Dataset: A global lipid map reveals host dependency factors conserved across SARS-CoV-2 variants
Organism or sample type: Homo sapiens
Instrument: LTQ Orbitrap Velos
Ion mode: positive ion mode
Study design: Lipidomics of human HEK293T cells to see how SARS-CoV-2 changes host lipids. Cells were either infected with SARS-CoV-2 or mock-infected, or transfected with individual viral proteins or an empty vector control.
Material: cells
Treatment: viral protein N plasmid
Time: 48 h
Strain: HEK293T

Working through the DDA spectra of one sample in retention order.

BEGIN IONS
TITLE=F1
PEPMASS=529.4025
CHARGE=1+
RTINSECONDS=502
184.0744 100 C9H12O4+•
104.1075 54 C5H14NO+
529.4038 26 precursor
511.3917 8 C32H51N2O3+ (H2O lost)
258.1119 4
346.3341 2
452.3182 1
END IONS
Precursor ion composition C32H53N2O4+; no structure assigned.

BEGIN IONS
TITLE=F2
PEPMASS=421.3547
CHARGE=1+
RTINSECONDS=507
133.0868 100
239.1505 15 C10H23O6+
177.1132 15
151.0976 9 C6H15O4+
195.1237 6 C8H19O5+
155.0112 6
254.2132 4
97.1016 4 C7H13+
111.1175 4 C8H15+
99.1174 3
117.0916 3
127.1493 3
107.0709 2
113.1333 2
271.2650 2
213.1403 2
313.3496 2
109.1020 1
183.2115 1
125.1341 1
202.8330 1
180.1895 1
222.0068 1
206.1559 1
196.2408 1
319.1835 1
END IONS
Ion C23H49O6+, likely [M+H]+ of C23H48O6; structure open. Class: Organooxygen compounds. Estimated probability 0.97.
Structure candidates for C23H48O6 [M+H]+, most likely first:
- 2-[2-[2-[2-(2-tridecoxyethoxy)ethoxy]ethoxy]ethoxy]ethanol, CCCCCCCCCCCCCOCCOCCOCCOCCOCCO (23%)
- CC(C)CCCCCCCCCCOCCOCCOCCOCCOCCO (12%)
- other (65%)

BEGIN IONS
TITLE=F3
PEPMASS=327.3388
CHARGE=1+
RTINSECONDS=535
327.3393 100 precursor
296.2969 57 C19H38NO+ (CH5N lost)
310.3126 11 C20H40NO+ (NH3 lost)
END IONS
Ion C20H43N2O+, likely [M+H]+ of C20H42N2O; structure open. Estimated probability 0.99.
Structure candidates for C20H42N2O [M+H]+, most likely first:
- N-[3-(methylamino)propyl]hexadecanamide, CCCCCCCCCCCCCCCC(=O)NCCCNC (29%)
- other (71%)

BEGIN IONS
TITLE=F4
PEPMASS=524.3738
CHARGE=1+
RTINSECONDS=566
184.0745 100 C5H15NO4P+
104.1076 56 C5H14NO+
524.3745 28 precursor
506.3638 10 C26H53NO6P+ (H2O lost)
341.3069 3
258.1121 3
184.0507 1
184.1033 1
END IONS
Level 3: LPC 18:0 | C26H54NO7P | [M+H]+. The spectrum gives chain length, not branching or attachment site.

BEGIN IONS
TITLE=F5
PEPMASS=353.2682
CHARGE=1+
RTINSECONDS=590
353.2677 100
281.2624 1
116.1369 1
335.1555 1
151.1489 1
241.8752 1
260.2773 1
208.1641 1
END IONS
No annotation.

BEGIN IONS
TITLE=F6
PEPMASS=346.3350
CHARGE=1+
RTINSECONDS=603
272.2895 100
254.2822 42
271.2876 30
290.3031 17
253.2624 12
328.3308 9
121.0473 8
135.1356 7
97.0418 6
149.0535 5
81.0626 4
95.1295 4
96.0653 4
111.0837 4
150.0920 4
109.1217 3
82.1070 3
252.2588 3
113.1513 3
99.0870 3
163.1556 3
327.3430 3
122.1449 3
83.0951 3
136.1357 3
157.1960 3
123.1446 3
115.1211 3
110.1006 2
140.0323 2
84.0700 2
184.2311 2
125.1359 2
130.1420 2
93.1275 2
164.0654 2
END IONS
Not annotated.

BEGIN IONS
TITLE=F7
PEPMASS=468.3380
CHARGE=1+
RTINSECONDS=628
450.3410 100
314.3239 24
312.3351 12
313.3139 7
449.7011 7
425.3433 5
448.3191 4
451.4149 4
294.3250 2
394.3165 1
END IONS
Unassigned.

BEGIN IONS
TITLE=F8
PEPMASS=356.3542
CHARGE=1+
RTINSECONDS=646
338.3435 100 C22H44NO+ (H2O lost)
313.3015 16
337.2165 9
106.1122 6
170.0893 3
246.2532 3
282.2368 3
244.9553 2
END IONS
Composition C22H46NO2+; not identified further. Estimated probability 0.99.

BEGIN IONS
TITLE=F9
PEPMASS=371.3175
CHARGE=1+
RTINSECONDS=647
309.2804 100 C20H37O2+ (C2H6O2 lost)
247.2435 42
121.1021 23 C9H13+
135.1176 22 C10H15+
265.2545 19 C18H33O+
109.1018 12 C8H13+
149.1337 12 C11H17+
95.0858 10 C7H11+
163.1490 8 C12H19+
97.1016 7 C7H13+
107.0860 7 C8H11+
97.0653 6 C6H9O+
123.1176 5 C9H15+
111.1174 5 C8H15+
99.0445 4 C5H7O2+
139.1133 4
310.3129 4
93.0704 4
111.0806 3
129.0551 3
151.1491 2
205.1983 2
165.1650 2
107.0709 2
334.7284 2
148.1403 2
236.9323 2
203.7577 2
233.9821 2
END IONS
Ion C22H43O4+, likely [M+H]+ of C22H42O4; structure open. Estimated probability 1.00.
Structure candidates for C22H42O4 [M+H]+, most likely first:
- 2-(2-hydroxyethoxy)ethyl (Z)-octadec-9-enoate, CCCCCCCCC=CCCCCCCCC(=O)OCCOCCO (48%)
- other (52%)

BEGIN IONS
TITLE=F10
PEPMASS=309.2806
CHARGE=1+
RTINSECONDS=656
309.2806 100 precursor
97.1017 3 C7H13+
95.0858 2 C7H11+
99.0446 2 C5H7O2+
121.1018 2 C9H13+
247.2429 1 C18H31+ (C2H6O2 lost)
111.1170 1 C8H15+
93.0706 1 C7H9+
250.9265 1
150.1525 1
123.1174 1 C9H15+
252.7884 1
147.1178 1 C11H15+
143.9496 1
105.8812 1
223.0838 1
109.1016 1 C8H13+
END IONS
Composition C20H37O2+; not identified further. Estimated probability 1.00.

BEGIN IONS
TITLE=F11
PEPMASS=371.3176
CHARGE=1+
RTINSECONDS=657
309.2805 100 C20H37O2+ (C2H6O2 lost)
129.0556 28 C6H9O3+
265.2546 25 C18H33O+
247.2441 20
121.1023 19 C9H13+
111.0450 16 C6H7O2+
135.1180 11 C10H15+
109.1017 11 C8H13+
129.0417 10
324.0297 9
159.8234 9
222.8671 9
106.0275 9
131.8393 9
END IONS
Composition C22H43O4+; not identified further. Estimated probability 0.94.

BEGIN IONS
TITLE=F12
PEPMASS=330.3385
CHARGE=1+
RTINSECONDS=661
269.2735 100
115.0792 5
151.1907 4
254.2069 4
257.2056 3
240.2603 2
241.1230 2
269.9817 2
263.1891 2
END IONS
Composition C20H44NO2+; not identified further. Estimated probability 0.99.
